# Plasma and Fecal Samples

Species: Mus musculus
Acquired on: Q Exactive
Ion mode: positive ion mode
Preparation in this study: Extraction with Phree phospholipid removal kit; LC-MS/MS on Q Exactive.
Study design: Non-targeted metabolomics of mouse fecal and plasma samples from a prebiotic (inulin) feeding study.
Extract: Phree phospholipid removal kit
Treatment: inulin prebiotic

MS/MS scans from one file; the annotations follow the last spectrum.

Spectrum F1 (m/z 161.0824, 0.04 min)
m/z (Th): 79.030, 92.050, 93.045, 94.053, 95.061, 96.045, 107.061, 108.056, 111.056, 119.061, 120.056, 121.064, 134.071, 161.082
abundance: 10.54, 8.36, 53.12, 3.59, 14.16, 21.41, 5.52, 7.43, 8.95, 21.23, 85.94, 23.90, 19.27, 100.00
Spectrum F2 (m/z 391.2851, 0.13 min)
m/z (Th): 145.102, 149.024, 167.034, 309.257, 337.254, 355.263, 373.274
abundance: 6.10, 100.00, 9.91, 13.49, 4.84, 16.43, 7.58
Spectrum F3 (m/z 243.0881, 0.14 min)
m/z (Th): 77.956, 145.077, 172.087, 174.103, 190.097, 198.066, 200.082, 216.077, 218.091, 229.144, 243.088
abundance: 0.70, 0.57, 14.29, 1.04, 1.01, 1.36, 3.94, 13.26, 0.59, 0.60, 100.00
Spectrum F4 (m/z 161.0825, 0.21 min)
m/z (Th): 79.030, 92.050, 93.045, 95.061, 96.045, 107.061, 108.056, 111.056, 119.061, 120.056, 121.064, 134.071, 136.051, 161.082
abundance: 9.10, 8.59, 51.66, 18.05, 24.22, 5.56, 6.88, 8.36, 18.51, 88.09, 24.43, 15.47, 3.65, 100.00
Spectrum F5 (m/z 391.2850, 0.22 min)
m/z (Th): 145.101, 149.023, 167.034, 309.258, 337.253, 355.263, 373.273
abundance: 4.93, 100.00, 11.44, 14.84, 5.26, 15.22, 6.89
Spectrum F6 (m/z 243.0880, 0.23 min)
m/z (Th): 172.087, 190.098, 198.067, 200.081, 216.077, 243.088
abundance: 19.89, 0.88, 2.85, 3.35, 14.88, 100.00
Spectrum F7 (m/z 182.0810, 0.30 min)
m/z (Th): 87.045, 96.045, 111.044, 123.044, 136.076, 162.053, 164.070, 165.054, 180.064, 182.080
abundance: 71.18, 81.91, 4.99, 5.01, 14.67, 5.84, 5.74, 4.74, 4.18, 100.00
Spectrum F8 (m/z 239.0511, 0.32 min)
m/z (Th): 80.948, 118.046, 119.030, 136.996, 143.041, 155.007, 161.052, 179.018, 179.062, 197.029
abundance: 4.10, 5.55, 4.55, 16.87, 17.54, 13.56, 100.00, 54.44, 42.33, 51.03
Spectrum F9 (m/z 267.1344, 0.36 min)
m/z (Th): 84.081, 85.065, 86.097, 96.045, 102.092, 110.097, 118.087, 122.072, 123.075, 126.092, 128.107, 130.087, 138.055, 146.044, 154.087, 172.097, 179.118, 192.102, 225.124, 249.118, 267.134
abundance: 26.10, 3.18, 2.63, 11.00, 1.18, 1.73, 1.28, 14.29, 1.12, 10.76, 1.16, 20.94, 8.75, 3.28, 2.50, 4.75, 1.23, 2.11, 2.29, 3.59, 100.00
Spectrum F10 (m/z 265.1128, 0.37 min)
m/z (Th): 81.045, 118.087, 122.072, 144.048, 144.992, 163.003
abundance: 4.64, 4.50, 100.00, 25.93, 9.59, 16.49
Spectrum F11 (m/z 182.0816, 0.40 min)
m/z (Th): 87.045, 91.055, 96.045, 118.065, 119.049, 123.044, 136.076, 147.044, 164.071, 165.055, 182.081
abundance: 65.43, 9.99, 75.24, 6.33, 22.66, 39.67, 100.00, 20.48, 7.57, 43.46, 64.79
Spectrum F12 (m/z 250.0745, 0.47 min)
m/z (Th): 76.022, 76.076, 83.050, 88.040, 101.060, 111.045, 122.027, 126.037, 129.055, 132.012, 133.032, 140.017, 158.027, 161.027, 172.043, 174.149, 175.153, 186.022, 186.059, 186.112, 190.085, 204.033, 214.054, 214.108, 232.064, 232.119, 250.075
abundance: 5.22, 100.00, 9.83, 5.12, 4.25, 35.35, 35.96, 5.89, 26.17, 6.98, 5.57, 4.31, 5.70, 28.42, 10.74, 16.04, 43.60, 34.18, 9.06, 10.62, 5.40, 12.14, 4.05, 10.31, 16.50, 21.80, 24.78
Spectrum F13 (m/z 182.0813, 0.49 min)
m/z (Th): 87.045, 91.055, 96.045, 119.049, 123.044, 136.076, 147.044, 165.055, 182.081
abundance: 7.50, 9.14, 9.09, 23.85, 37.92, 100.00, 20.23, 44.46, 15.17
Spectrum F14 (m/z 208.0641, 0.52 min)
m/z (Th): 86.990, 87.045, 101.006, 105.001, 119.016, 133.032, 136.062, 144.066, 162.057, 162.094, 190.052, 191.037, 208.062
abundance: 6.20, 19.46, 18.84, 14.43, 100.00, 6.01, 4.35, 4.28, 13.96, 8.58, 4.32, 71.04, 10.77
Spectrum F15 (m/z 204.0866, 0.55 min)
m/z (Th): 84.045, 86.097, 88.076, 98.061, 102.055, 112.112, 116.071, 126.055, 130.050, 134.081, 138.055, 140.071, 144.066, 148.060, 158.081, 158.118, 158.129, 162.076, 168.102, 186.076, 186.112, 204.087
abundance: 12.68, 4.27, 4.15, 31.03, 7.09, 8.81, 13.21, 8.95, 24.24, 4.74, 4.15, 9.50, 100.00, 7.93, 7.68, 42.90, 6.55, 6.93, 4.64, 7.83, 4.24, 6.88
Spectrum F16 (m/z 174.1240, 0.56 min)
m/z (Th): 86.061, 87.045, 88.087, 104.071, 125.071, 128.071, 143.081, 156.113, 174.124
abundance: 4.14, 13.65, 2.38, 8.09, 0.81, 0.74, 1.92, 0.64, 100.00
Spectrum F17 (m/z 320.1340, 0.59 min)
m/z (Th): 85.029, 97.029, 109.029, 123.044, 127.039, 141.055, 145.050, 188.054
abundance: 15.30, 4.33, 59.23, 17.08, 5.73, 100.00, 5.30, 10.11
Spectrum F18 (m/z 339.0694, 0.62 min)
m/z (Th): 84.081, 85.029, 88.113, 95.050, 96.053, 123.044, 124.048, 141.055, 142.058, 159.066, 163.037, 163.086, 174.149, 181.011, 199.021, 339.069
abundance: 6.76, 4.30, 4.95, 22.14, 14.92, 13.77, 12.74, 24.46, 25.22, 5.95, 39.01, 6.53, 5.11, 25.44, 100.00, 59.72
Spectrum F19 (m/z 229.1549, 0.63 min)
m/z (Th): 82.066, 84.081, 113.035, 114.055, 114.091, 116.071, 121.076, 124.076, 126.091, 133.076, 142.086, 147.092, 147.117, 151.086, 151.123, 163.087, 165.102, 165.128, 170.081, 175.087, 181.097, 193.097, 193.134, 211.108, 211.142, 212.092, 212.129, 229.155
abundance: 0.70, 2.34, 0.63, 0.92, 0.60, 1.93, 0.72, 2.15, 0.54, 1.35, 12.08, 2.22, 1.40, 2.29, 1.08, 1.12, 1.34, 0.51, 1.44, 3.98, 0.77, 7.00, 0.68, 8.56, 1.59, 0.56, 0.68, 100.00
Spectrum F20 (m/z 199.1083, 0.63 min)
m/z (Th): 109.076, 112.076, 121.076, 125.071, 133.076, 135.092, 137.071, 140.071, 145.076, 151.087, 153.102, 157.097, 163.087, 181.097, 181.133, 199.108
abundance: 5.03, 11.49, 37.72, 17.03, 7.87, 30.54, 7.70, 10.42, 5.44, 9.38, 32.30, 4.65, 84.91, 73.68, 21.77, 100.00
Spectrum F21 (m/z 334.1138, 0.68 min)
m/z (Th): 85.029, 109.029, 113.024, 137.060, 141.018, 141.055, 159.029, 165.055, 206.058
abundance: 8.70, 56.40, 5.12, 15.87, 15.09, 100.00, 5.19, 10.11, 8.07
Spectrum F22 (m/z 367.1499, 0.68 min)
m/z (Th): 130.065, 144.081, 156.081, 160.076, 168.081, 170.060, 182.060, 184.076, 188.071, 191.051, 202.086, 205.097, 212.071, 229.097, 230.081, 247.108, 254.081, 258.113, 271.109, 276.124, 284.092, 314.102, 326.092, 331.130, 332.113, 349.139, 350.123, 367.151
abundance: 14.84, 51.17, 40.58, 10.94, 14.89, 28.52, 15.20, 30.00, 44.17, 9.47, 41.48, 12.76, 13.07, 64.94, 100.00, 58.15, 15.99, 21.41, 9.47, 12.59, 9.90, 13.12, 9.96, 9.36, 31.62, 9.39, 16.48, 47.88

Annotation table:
F1 (161.0824): The ion is C8H9N4+.
Fragment ions: m/z 161.082 C8H9N4+ precursor | m/z 134.071 C7H8N3+ loss of HCN | m/z 121.064 C6H7N3+• | m/z 120.056 C6H6N3+ loss of C2H3N | m/z 119.061 C7H7N2+ loss of CH2N2 | m/z 108.056 C5H6N3+ loss of C3H3N | m/z 107.061 C6H7N2+ loss of C2H2N2 | m/z 95.061 C5H7N2+ loss of C3H2N2 | m/z 93.045 C5H5N2+ loss of C3H4N2 | m/z 92.050 C6H6N+ loss of C2H3N3 | m/z 79.030 C4H3N2+ loss of C4H6N2
F2 (391.2851): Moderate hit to 12-Ketolithocholic acid, CC(CCC(=O)O)C1CCC2C3CCC4CC(O)CCC4(C)C3CC(=O)C12C; C24H38O4 as [M+H]+. The formula is firmer than the structure.
Fragment ions: m/z 373.274 C24H37O3+ loss of H2O | m/z 355.263 C24H35O2+ loss of 2 H2O | m/z 337.254 C24H33O+ loss of 3 H2O | m/z 309.257 C23H33+ loss of CH6O4 | m/z 167.034 C8H7O4+ | m/z 149.024 C8H5O3+ | m/z 145.102 C11H13+
F3 (243.0881): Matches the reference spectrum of lumichrome. Formula C12H10N4O2, ion [M+H]+, structure [nH]1c(=O)[nH]c(=O)c2nc3cc(C)c(C)cc3nc12.
Fragment ions: m/z 243.088 C12H11N4O2+ precursor | m/z 216.077 C11H10N3O2+ loss of HCN | m/z 200.082 C11H10N3O+ loss of HNCO | m/z 198.066 C11H8N3O+ loss of CH3NO | m/z 172.087 C10H10N3+ loss of C2HNO2
F4 (161.0825): The ion is C8H9N4+.
Fragment ions: m/z 161.082 C8H9N4+ precursor | m/z 134.071 C7H8N3+ loss of HCN | m/z 121.064 C6H7N3+• | m/z 120.056 C6H6N3+ loss of C2H3N | m/z 119.061 C7H7N2+ loss of CH2N2 | m/z 108.056 C5H6N3+ loss of C3H3N | m/z 107.061 C6H7N2+ loss of C2H2N2 | m/z 95.061 C5H7N2+ loss of C3H2N2 | m/z 93.045 C5H5N2+ loss of C3H4N2 | m/z 92.050 C6H6N+ loss of C2H3N3 | m/z 79.030 C4H3N2+ loss of C4H6N2
F5 (391.2850): Formula C24H38O4, ion [M+H]+. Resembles 12-Ketolithocholic acid (C12(C)CCC(O)CC1CCC1C2CC(=O)C2(C)C(C(C)CCC(=O)O)CCC12) but not peak for peak; possibly an isomer.
Fragment ions: m/z 355.263 C24H35O2+ loss of 2 H2O | m/z 337.253 C24H33O+ loss of 3 H2O | m/z 309.258 C23H33+ loss of CH6O4 | m/z 167.034 C8H7O4+ | m/z 149.023 C8H5O3+ | m/z 145.101 C11H13+
F6 (243.0880): C12H10N4O2, seen as [M+H]+. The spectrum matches lumichrome, Cc1cc2nc3[nH]c(=O)[nH]c(=O)c3nc2cc1C (MSI level 2).
Fragment ions: m/z 243.088 C12H11N4O2+ precursor | m/z 216.077 C11H10N3O2+ loss of HCN | m/z 200.081 C11H10N3O+ loss of HNCO | m/z 198.067 C11H8N3O+ loss of CH3NO | m/z 172.087 C10H10N3+ loss of C2HNO2
F7 (182.0810): Not annotated.
F8 (239.0511): No confident match or formula.
F9 (267.1344): The ion is C13H19N2O4+.
Chance of each structure for C13H18N2O4 [M+H]+: CC(=O)NC(CCCCn1ccc(=O)cc1)C(=O)O (in silico) 0.12 | CC(=O)NC(CCCC[n+]1cccc(O)c1)C(=O)[O-] (in silico) 0.03 | other 0.85
Fragment ions: m/z 267.134 C13H19N2O4+ precursor | m/z 225.124 C11H17N2O3+ loss of C2H2O | m/z 192.102 C11H14NO2+ loss of C2H5NO2 | m/z 179.118 C10H15N2O+ loss of C3H4O3 | m/z 172.097 C8H14NO3+ loss of C5H5NO | m/z 154.087 C8H12NO2+ | m/z 138.055 C7H8NO2+ | m/z 130.087 C6H12NO2+ | m/z 128.107 C7H14NO+ | m/z 126.092 C7H12NO+ | m/z 118.087 C5H12NO2+ | m/z 110.097 C7H12N+ | m/z 102.092 C5H12NO+ | m/z 96.045 C5H6NO+ | m/z 86.097 C5H12N+ | m/z 85.065 C5H9O+ | m/z 84.081 C5H10N+
F10 (265.1128): Not annotated.
F11 (182.0816): The ion is C9H12NO3+. Confidence 1.00.
Fragment ions: m/z 182.081 C9H12NO3+ precursor | m/z 165.055 C9H9O3+ loss of NH3 | m/z 164.071 C9H10NO2+ loss of H2O | m/z 147.044 C9H7O2+ loss of H2O + NH3 | m/z 136.076 C8H10NO+ loss of CH2O2 | m/z 123.044 C7H7O2+ loss of C2H5NO | m/z 119.049 C8H7O+ loss of CH5NO2 | m/z 118.065 C8H8N+ loss of CH2O2 + H2O | m/z 96.045 C5H6NO+ loss of C4H6O2 | m/z 91.055 C7H7+ loss of C2H5NO3 | m/z 87.045 C4H7O2+ loss of C5H5NO
F12 (250.0745): C9H16NO5S+; most likely C9H15NO5S as [M+H]+. No structure assigned. Confidence 0.93.
Chance of each structure for C9H15NO5S [M+H]+: O=C(O)CCCCC(=O)NC(CS)C(=O)O (in silico) 0.09 | CC(=O)CC(CC(=O)O)SCC(N)C(=O)O (in silico) 0.08 | other 0.83
Fragment ions: m/z 250.075 C9H16NO5S+ precursor | m/z 232.064 C9H14NO4S+ loss of H2O | m/z 214.054 C9H12NO3S+ loss of 2 H2O | m/z 204.033 C7H10NO4S+ loss of C2H6O | m/z 186.112 C9H16NO3+ loss of O2S | m/z 186.059 C8H12NO2S+ loss of CH2O2 + H2O | m/z 186.022 C7H8NO3S+ loss of C2H8O2 | m/z 172.043 C7H10NO2S+ loss of C2H6O3 | m/z 161.027 C6H9O3S+ loss of C3H7NO2 | m/z 158.027 C6H8NO2S+ loss of C3H8O3 | m/z 140.017 C6H6NOS+ | m/z 133.032 C5H9O2S+ | m/z 132.012 C4H6NO2S+ | m/z 129.055 C6H9O3+ | m/z 126.037 C6H8NS+ | m/z 122.027 C3H8NO2S+ | m/z 111.045 C6H7O2+ | m/z 101.060 C5H9O2+ | m/z 88.040 C3H6NO2+ | m/z 83.050 C5H7O+ | m/z 76.076 C3H10NO+ | m/z 76.022 C2H6NS+
F13 (182.0813): The ion is C9H12NO3+.
Fragment ions: m/z 182.081 C9H12NO3+ precursor | m/z 165.055 C9H9O3+ loss of NH3 | m/z 147.044 C9H7O2+ loss of H2O + NH3 | m/z 136.076 C8H10NO+ loss of CH2O2 | m/z 123.044 C7H7O2+ loss of C2H5NO | m/z 119.049 C8H7O+ loss of CH5NO2 | m/z 96.045 C5H6NO+ loss of C4H6O2 | m/z 91.055 C7H7+ loss of C2H5NO3 | m/z 87.045 C4H7O2+ loss of C5H5NO
F14 (208.0641): The ion is C7H14NO4S+. Class: Carboxylic acids and derivatives.
Fragment ions: m/z 208.062 C7H14NO4S+ precursor | m/z 191.037 C7H11O4S+ loss of NH3 | m/z 144.066 C6H10NO3+ loss of CH4OS | m/z 133.032 C5H9O2S+ loss of C2H5NO2 | m/z 119.016 C4H7O2S+ loss of C3H7NO2 | m/z 105.001 C3H5O2S+ | m/z 101.006 C4H5OS+ | m/z 87.045 C4H7O2+ | m/z 86.990 C3H3OS+
F15 (204.0866): C8H14NO5+; most likely C8H13NO5 as [M+H]+. No structure assigned. Confidence 0.96.
Fragment ions: m/z 204.087 C8H14NO5+ precursor | m/z 186.076 C8H12NO4+ loss of H2O | m/z 162.076 C6H12NO4+ loss of C2H2O | m/z 158.081 C7H12NO3+ loss of CH2O2 | m/z 148.060 C5H10NO4+ loss of C3H4O | m/z 144.066 C6H10NO3+ loss of C2H4O2 | m/z 140.071 C7H10NO2+ loss of CH2O2 + H2O | m/z 138.055 C7H8NO2+ loss of CH6O3 | m/z 134.081 C5H12NO3+ loss of C3H2O2 | m/z 130.050 C5H8NO3+ loss of C3H6O2 | m/z 126.055 C6H8NO2+ loss of C2H6O3 | m/z 116.071 C5H10NO2+ loss of C3H4O3 | m/z 102.055 C4H8NO2+ | m/z 98.061 C5H8NO+ | m/z 88.076 C4H10NO+ | m/z 86.097 C5H12N+ | m/z 84.045 C4H6NO+
F16 (174.1240): C7H16N3O2+; most likely C7H15N3O2 as [M+H]+. No structure assigned. Confidence 0.97.
Chance of each structure for C7H15N3O2 [M+H]+: CN=C(NC)NCCCC(=O)O (in silico) 0.23 | other 0.77
Fragment ions: m/z 174.124 C7H16N3O2+ precursor | m/z 156.113 C7H14N3O+ loss of H2O | m/z 143.081 C6H11N2O2+ loss of CH5N | m/z 128.071 C6H10NO2+ loss of CH6N2 | m/z 125.071 C6H9N2O+ loss of CH7NO | m/z 104.071 C4H10NO2+ loss of C3H6N2 | m/z 88.087 C3H10N3+ loss of C4H6O2 | m/z 87.045 C4H7O2+ loss of C3H9N3 | m/z 86.061 C4H8NO+ loss of C3H8N2O
F17 (320.1340): The ion is C13H22NO8+. Class: Organooxygen compounds. Confidence 1.00.
Fragment ions: m/z 145.050 C6H9O4+ | m/z 141.055 C7H9O3+ | m/z 127.039 C6H7O3+ | m/z 123.044 C7H7O2+ | m/z 109.029 C6H5O2+ | m/z 97.029 C5H5O2+ | m/z 85.029 C4H5O2+
F18 (339.0694): C13H16NaO9+; most likely C13H16O9 as [M+Na]+. No structure assigned.
Fragment ions: m/z 339.069 C13H16NaO9+ precursor | m/z 199.021 C6H8NaO6+ | m/z 181.011 C6H6NaO5+ | m/z 163.037 C7H8NaO3+ | m/z 159.066 C7H11O4+ | m/z 141.055 C7H9O3+ | m/z 123.044 C7H7O2+ | m/z 95.050 C6H7O+ | m/z 85.029 C4H5O2+
F19 (229.1549): The ion is C11H21N2O3+. Confidence 0.94.
Fragment ions: m/z 229.155 C11H21N2O3+ precursor | m/z 212.129 C11H18NO3+ loss of NH3 | m/z 193.134 C11H17N2O+ loss of 2 H2O | m/z 181.097 C9H13N2O2+ loss of C2H8O | m/z 170.081 C8H12NO3+ loss of C3H9N | m/z 165.102 C9H13N2O+ loss of C2H8O2 | m/z 163.087 C9H11N2O+ loss of C2H10O2 | m/z 151.123 C9H15N2+ loss of C2H6O3 | m/z 151.086 C8H11N2O+ loss of C3H10O2 | m/z 147.092 C9H11N2+ loss of C2H10O3 | m/z 142.086 C7H12NO2+ loss of C4H9NO | m/z 133.076 C8H9N2+ loss of C3H12O3 | m/z 126.091 C7H12NO+ | m/z 124.076 C7H10NO+ | m/z 121.076 C7H9N2+ | m/z 116.071 C5H10NO2+ | m/z 114.091 C6H12NO+ | m/z 114.055 C5H8NO2+ | m/z 113.035 C4H5N2O2+ | m/z 84.081 C5H10N+ | m/z 82.066 C5H8N+
F20 (199.1083): C9H15N2O3+; most likely C9H14N2O3 as [M+H]+. No structure assigned. Confidence 0.97.
Chance of each structure for C9H14N2O3 [M+H]+: 2-Methyl-3-(2',3',4'-trihydroxybutyl)pyrazine, Cc1nccnc1CC(O)C(O)CO 0.26 | 4-(6-methylpyrazin-2-yl)butane-1,2,3-triol, Cc1cncc(CC(O)C(O)CO)n1 0.22 | other 0.52
Fragment ions: m/z 199.108 C9H15N2O3+ precursor | m/z 181.097 C9H13N2O2+ loss of H2O | m/z 163.087 C9H11N2O+ loss of 2 H2O | m/z 157.097 C7H13N2O2+ loss of C2H2O | m/z 153.102 C8H13N2O+ loss of CH2O2 | m/z 151.087 C8H11N2O+ loss of CH4O2 | m/z 145.076 C9H9N2+ loss of 3 H2O | m/z 140.071 C7H10NO2+ loss of C2H5NO | m/z 137.071 C7H9N2O+ loss of C2H6O2 | m/z 135.092 C8H11N2+ loss of CH2O2 + H2O | m/z 133.076 C8H9N2+ loss of CH6O3 | m/z 125.071 C6H9N2O+ loss of C3H6O2 | m/z 121.076 C7H9N2+ loss of C2H6O3 | m/z 112.076 C6H10NO+ loss of C3H5NO2 | m/z 109.076 C6H9N2+ loss of C3H6O3
F21 (334.1138): C13H20NO9+; most likely C13H16O9 as [M+NH4]+. No structure assigned. Confidence 0.96.
Chance of each structure for C13H16O9 [M+NH4]+: 2-methoxyhydroquinone glucuronide, COc1cc(OC2OC(C(=O)O)C(O)C(O)C2O)ccc1O 0.12 | other 0.88
Fragment ions: m/z 165.055 C9H9O3+ | m/z 159.029 C6H7O5+ | m/z 141.055 C7H9O3+ | m/z 141.018 C6H5O4+ | m/z 137.060 C8H9O2+ | m/z 113.024 C5H5O3+ | m/z 109.029 C6H5O2+ | m/z 85.029 C4H5O2+
F22 (367.1499): Level 4: C17H22N2O7 | [M+H]+.
Fragment ions: m/z 367.151 C17H23N2O7+ precursor | m/z 350.123 C17H20NO7+ loss of NH3 | m/z 349.139 C17H21N2O6+ loss of H2O | m/z 332.113 C17H18NO6+ loss of H2O + NH3 | m/z 331.130 C17H19N2O5+ loss of 2 H2O | m/z 314.102 C17H16NO5+ loss of 2 H2O + NH3 | m/z 284.092 C16H14NO4+ loss of CH9NO3 | m/z 276.124 C15H18NO4+ loss of C2H5NO3 | m/z 271.109 C15H15N2O3+ loss of C2H8O4 | m/z 258.113 C15H16NO3+ | m/z 254.081 C15H12NO3+ | m/z 247.108 C13H15N2O3+ | m/z 230.081 C13H12NO3+ | m/z 229.097 C13H13N2O2+ | m/z 205.097 C11H13N2O2+ | m/z 202.086 C12H12NO2+ | m/z 188.071 C11H10NO2+ | m/z 184.076 C12H10NO+ | m/z 182.060 C12H8NO+ | m/z 170.060 C11H8NO+ | m/z 168.081 C12H10N+ | m/z 160.076 C10H10NO+ | m/z 156.081 C11H10N+ | m/z 144.081 C10H10N+ | m/z 130.065 C9H8N+
